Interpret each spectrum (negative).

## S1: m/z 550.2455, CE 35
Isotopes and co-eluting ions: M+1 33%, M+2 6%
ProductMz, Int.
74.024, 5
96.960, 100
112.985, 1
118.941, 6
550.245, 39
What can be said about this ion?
C26H41NNaO8S-; most likely C26H43NO8S as [M+Na-2H]-. No structure assigned. Likely class: Steroids and steroid derivatives. This ion alone may not settle the call. Confidence 0.92. Retention 8.6 min.
Peak assignments: 74.024 C2H4NO2-; 96.960 HO4S-; 550.245 C26H41NNaO8S- (precursor)

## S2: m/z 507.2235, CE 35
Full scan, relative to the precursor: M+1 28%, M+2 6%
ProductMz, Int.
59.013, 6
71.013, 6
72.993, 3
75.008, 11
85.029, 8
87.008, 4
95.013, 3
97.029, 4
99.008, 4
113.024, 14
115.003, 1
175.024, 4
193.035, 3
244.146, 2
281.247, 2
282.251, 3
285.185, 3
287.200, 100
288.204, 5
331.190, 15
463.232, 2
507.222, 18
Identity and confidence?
C26H35O10-; most likely C26H36O10 as [M-H]-. No structure assigned. Confidence 0.98. Retention 9.0 min.
Peak assignments: 59.013 C2H3O2-; 71.013 C3H3O2-; 75.008 C2H3O3-; 85.029 C4H5O2-; 97.029 C5H5O2-; 113.024 C5H5O3-; 287.200 C19H27O2-; 331.190 C20H27O4-; 507.222 C26H35O10- (precursor)

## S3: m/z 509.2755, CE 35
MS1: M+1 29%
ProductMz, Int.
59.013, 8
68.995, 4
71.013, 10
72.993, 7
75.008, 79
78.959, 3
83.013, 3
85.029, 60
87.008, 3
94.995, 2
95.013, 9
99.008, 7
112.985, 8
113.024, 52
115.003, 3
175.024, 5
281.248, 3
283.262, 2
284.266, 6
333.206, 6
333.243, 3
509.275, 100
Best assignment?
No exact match. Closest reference: Androsterone glucuronide, CC12CCC3C(CCC4CC(OC5OC(C(=O)O)C(O)C(O)C5O)CCC43C)C1CCC2=O ([M-H]- 465.2494), shifted by +44.0262 (+C2H4O). 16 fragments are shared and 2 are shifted. Likely C27H42O9, observed as [M-H]-. Treat the relationship as a lead only. Retention 8.5 min.
Peak assignments: 59.013 C2H3O2-; 71.013 C3H3O2-; 72.993 C2HO3-; 75.008 C2H3O3-; 83.013 C4H3O2-; 85.029 C4H5O2-; 87.008 C3H3O3-; 95.013 C5H3O2-; 99.008 C4H3O3-; 113.024 C5H5O3-; 115.003 C4H3O4-; 175.024 C6H7O6-; 509.275 C27H41O9- (precursor)

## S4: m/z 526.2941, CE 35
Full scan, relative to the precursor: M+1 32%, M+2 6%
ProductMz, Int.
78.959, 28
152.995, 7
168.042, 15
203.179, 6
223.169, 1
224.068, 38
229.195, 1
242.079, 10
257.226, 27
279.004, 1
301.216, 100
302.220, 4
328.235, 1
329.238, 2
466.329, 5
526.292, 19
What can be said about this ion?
The ion is C27H45NO7P-. Likely class: Glycerophospholipids. Confidence 0.99. Retention 9.7 min.
Peak assignments: 78.959 O3P-; 152.995 C3H6O5P-; 168.042 C4H11NO4P-; 203.179 C15H23-; 224.068 C7H15NO5P-; 242.079 C7H17NO6P-; 257.226 C19H29-; 301.216 C20H29O2-; 526.292 C27H45NO7P- (precursor)

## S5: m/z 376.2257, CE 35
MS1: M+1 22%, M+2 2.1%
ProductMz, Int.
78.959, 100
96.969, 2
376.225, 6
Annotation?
C18H35NO5P-; most likely C18H36NO5P as [M-H]-. No structure assigned. Likely class: Organic phosphoric acids and derivatives. Confidence 0.98. Retention 9.1 min.
Peak assignments: 78.959 O3P-; 376.225 C18H35NO5P- (precursor)

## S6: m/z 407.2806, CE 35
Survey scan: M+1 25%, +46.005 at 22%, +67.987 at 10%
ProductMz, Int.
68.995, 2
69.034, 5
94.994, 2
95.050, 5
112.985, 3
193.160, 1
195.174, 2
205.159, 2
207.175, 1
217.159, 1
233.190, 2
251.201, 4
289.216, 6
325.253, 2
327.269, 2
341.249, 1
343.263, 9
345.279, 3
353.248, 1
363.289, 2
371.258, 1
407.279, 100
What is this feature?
C24H40O5, [M-H]-: cholic acid or an isomer (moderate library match). CC(CCC(=O)O)C1CCC2C3C(O)CC4CC(O)CCC4(C)C3CC(O)C12C. Belongs to Lipids and lipid-like molecules > Steroids and steroid derivatives. Retention 8.7 min.
Peak assignments: 69.034 C4H5O-; 95.050 C6H7O-; 193.160 C13H21O-; 195.174 C13H23O-; 205.159 C14H21O-; 207.175 C14H23O-; 233.190 C16H25O-; 325.253 C23H33O- (loss of CH6O4); 343.263 C23H35O2- (loss of CH2O2 + H2O); 345.279 C23H37O2- (loss of CH2O3); 353.248 C24H33O2- (loss of 3 H2O); 407.279 C24H39O5- (precursor)

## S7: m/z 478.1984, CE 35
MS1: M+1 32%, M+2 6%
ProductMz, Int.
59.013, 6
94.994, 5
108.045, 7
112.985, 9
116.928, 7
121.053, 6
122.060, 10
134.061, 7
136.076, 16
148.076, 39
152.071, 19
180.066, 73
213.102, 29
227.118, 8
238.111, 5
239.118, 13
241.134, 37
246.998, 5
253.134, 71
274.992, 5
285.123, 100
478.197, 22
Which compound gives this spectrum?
C26H28N3O6-; most likely C26H29N3O6 as [M-H]-. No structure assigned. Likely class: Tetrapyrroles and derivatives. Confidence 1.00. Retention 8.9 min.
Peak assignments: 59.013 C2H3O2-; 108.045 C6H6NO-; 122.060 C7H8NO-; 134.061 C8H8NO-; 136.076 C8H10NO-; 148.076 C9H10NO-; 152.071 C8H10NO2-; 180.066 C9H10NO3-; 213.102 C13H13N2O-; 227.118 C14H15N2O-; 239.118 C15H15N2O-; 241.134 C15H17N2O-; 253.134 C16H17N2O-; 285.123 C16H17N2O3-; 478.197 C26H28N3O6- (precursor)
Ranked candidates for C26H29N3O6 [M-H]-: C=CC1=C(C)C(=Cc2[nH]c(Cc3[nH]c(C=O)c(C)c3CCC(=O)O)c(CCC(=O)O)c2C)NC1=O, p=11%; C=CC1=C(C)C(=O)NC1=Cc1[nH]c(Cc2[nH]c(C=O)c(C)c2CCC(=O)O)c(CCC(=O)O)c1C, p=8%; none of these, p=81%

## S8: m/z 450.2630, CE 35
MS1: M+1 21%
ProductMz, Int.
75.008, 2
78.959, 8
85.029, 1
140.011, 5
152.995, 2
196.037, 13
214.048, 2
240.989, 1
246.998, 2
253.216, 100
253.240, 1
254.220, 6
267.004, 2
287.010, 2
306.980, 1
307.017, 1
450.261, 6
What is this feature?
[M-H]- of LPE 16:1, C21H42NO7P (rule-based lipid annotation). Double-bond position and branching are not determined. Retention 9.7 min.
Peak assignments: 78.959 O3P-; 140.011 C2H7NO4P-; 196.037 C5H11NO5P-; 253.216 C16H29O2-; 450.261 C21H41NO7P- (precursor)

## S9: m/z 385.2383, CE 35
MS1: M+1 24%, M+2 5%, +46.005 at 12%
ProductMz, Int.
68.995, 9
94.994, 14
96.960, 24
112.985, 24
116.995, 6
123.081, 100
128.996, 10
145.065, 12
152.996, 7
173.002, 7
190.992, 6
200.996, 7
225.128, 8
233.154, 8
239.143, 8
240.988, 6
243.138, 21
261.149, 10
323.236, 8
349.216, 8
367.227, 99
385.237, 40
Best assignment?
C24H33O4-; most likely C24H34O4 as [M-H]-. No structure assigned. Confidence 0.99. Retention 8.7 min.
Peak assignments: 123.081 C8H11O-; 145.065 C10H9O-; 225.128 C16H17O-; 233.154 C15H21O2-; 239.143 C17H19O-; 243.138 C16H19O2-; 261.149 C16H21O3-; 323.236 C23H31O- (loss of CH2O3); 349.216 C24H29O2- (loss of 2 H2O); 367.227 C24H31O3- (loss of H2O); 385.237 C24H33O4- (precursor)

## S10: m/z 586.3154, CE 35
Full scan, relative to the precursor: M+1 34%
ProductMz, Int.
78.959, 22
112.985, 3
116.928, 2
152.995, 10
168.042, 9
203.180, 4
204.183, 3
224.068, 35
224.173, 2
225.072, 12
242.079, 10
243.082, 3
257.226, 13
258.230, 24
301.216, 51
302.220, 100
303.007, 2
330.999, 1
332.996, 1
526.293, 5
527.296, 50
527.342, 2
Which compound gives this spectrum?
Level 3: LPC 20:5 | C28H48NO7P | [M+HCOO]-. Retention 9.7 min.
Peak assignments: 78.959 O3P-; 152.995 C3H6O5P-; 168.042 C4H11NO4P-; 224.068 C7H15NO5P-; 242.079 C7H17NO6P-; 257.226 C19H29-; 301.216 C20H29O2-; 526.293 C27H45NO7P- (loss of C2H4O2)

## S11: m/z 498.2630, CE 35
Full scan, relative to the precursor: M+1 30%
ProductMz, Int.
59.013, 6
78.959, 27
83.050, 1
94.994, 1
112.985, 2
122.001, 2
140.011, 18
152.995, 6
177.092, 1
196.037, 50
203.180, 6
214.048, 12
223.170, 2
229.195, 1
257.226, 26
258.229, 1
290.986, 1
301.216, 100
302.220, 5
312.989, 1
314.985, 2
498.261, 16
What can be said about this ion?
Lipid: LPE 20:5 (C25H42NO7P, [M-H]-). Retention 9.5 min.
Peak assignments: 59.013 C2H3O2-; 78.959 O3P-; 140.011 C2H7NO4P-; 152.995 C3H6O5P-; 196.037 C5H11NO5P-; 203.180 C15H23-; 214.048 C5H13NO6P-; 257.226 C19H29-; 301.216 C20H29O2-; 498.261 C25H41NO7P- (precursor)

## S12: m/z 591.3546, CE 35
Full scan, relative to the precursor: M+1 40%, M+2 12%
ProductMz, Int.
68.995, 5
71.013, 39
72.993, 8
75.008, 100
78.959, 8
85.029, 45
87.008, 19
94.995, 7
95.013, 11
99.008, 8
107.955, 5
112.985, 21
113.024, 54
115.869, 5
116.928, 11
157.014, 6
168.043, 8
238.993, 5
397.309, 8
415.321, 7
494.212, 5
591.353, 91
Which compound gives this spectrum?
C33H51O9-; most likely C33H52O9 as [M-H]-. No structure assigned. Confidence 0.92. Retention 9.5 min.
Peak assignments: 71.013 C3H3O2-; 72.993 C2HO3-; 75.008 C2H3O3-; 85.029 C4H5O2-; 87.008 C3H3O3-; 95.013 C5H3O2-; 99.008 C4H3O3-; 113.024 C5H5O3-; 157.014 C6H5O5-; 397.309 C27H41O2-; 591.353 C33H51O9- (precursor)
Ranked candidates for C33H52O9 [M-H]-: calcitriol 25-O-(beta-glucuronide), C=C1C(=CC=C2CCCC3(C)C2CCC3C(C)CCCC(C)(C)OC2OC(C(=O)O)C(O)C(O)C2O)CC(O)CC1O, p=7%; C=C1CCC(O)CC1=CC=C1CCCC2(C)C1CCC2C(C)CCC(OC1OC(C(=O)O)C(O)C(O)C1O)C(C)(C)O, p=3%; none of these, p=90%

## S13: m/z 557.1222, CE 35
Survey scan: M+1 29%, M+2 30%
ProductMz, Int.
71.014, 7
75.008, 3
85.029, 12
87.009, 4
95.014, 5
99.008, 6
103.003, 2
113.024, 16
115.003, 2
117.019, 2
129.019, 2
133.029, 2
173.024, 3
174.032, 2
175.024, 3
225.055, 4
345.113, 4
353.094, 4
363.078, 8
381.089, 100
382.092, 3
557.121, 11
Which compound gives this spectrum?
C28H26ClO10-; most likely C28H27ClO10 as [M-H]-. No structure assigned. Confidence 0.97. Retention 8.8 min.
Peak assignments: 71.014 C3H3O2-; 85.029 C4H5O2-; 95.014 C5H3O2-; 99.008 C4H3O3-; 113.024 C5H5O3-; 225.055 C14H9O3-; 353.094 C21H18ClO3-; 363.078 C22H16ClO3-; 381.089 C22H18ClO4-; 557.121 C28H26ClO10- (precursor)

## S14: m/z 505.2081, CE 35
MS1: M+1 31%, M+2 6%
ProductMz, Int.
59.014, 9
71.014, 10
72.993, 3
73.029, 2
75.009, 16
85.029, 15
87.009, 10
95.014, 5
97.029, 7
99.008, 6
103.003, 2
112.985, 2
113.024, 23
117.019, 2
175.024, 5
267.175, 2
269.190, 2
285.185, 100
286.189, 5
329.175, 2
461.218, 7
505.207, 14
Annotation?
C26H33O10-; most likely C26H34O10 as [M-H]-. No structure assigned. Confidence 0.89. Retention 8.7 min.
Peak assignments: 59.014 C2H3O2-; 71.014 C3H3O2-; 75.009 C2H3O3-; 85.029 C4H5O2-; 87.009 C3H3O3-; 95.014 C5H3O2-; 97.029 C5H5O2-; 99.008 C4H3O3-; 113.024 C5H5O3-; 175.024 C6H7O6-; 285.185 C19H25O2-; 505.207 C26H33O10- (precursor)

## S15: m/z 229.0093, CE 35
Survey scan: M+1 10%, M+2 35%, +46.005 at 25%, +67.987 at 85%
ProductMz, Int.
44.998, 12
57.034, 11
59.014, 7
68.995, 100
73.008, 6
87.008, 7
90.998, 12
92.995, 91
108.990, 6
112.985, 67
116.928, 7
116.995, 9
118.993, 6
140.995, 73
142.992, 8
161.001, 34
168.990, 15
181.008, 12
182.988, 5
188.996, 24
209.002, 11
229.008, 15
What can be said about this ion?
The ion is C8H3F6O-. Confidence 0.91. Retention 8.6 min.
Peak assignments: 68.995 CF3-; 92.995 C3F3-; 108.990 C3F3O-; 116.995 C5F3-; 142.992 C4F5- (loss of C4H3FO); 161.001 C7HF4- (loss of CH2F2O); 209.002 C8H2F5O- (loss of HF); 229.008 C8H3F6O- (precursor)

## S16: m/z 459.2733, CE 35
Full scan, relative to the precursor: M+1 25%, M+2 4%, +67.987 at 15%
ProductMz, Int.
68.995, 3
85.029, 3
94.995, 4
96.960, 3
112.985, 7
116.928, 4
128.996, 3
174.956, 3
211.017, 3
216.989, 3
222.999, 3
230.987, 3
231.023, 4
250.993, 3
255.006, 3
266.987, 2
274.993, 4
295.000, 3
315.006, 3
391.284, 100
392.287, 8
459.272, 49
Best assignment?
The ion is C25H40NaO6-. This ion alone may not settle the call. Confidence 0.98. Retention 8.8 min.
Peak assignments: 112.985 C2H2NaO4-; 391.284 C24H39O4- (loss of CHNaO2); 459.272 C25H40NaO6- (precursor)

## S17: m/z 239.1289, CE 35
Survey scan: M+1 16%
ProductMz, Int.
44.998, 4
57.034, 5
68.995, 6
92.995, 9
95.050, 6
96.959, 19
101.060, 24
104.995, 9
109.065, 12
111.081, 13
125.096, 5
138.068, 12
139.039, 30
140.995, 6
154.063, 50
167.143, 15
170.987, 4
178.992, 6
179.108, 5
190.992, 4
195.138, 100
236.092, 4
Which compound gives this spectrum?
C13H19O4-; most likely C13H20O4 as [M-H]-. No structure assigned. Confidence 0.99. Retention 9.2 min.
Peak assignments: 44.998 CHO2-; 57.034 C3H5O-; 95.050 C6H7O-; 101.060 C5H9O2-; 109.065 C7H9O-; 111.081 C7H11O-; 125.096 C8H13O-; 138.068 C8H10O2-•; 139.039 C7H7O3-; 154.063 C8H10O3-•; 167.143 C11H19O- (loss of C2O3); 179.108 C11H15O2- (loss of C2H4O2); 195.138 C12H19O2- (loss of CO2)

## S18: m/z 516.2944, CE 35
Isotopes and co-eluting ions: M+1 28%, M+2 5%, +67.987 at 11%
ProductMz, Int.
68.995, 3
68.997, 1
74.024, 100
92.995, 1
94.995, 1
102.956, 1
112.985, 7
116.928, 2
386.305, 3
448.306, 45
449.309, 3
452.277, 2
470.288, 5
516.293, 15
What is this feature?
The ion is C27H43NNaO7-. Likely class: Steroids and steroid derivatives. This ion alone may not settle the call. Confidence 0.97. Retention 8.8 min.
Peak assignments: 74.024 C2H4NO2-; 112.985 C2H2NaO4-; 516.293 C27H43NNaO7- (precursor)

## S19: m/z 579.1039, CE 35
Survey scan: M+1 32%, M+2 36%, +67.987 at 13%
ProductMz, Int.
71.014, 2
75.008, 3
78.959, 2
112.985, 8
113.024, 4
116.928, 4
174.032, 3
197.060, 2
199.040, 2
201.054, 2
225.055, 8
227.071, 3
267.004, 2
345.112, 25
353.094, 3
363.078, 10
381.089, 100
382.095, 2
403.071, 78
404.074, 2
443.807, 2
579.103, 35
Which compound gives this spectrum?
C28H25ClNaO10-; most likely C28H27ClO10 as [M+Na-2H]-. No structure assigned. This ion alone may not settle the call. Confidence 0.90. Retention 8.8 min.
Peak assignments: 112.985 C2H2NaO4-; 225.055 C14H9O3-; 345.112 C22H17O4-; 363.078 C22H16ClO3-; 381.089 C22H18ClO4-; 403.071 C24H16ClO4-; 579.103 C28H25ClNaO10- (precursor)

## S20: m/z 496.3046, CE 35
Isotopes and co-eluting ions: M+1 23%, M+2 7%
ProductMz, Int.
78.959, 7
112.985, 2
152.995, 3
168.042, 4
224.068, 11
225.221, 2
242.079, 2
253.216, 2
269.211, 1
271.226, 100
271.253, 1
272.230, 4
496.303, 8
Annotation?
The ion is C23H47NO8P-. Confidence 0.96. Retention 8.6 min.
Peak assignments: 78.959 O3P-; 224.068 C7H15NO5P-; 271.226 C16H31O3-; 496.303 C23H47NO8P- (precursor)

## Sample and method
Sample origin: Homo sapiens
MS platform: Thermo Orbitrap Fusion Lumos Tribrid
Run details: time: day 28 after CAR T infusion; clinical group: leukemia, short-term responder to CD19 CAR T therapy; material: bone marrow serum; treatment: CD19 CAR T cell therapy; method: reversed-phase negative; outcome: Short term responders
Study: Immunometabolic determinants of long-term response in bone marrow of the leukemia patients receiving CD19 CAR T cell therapy
Repository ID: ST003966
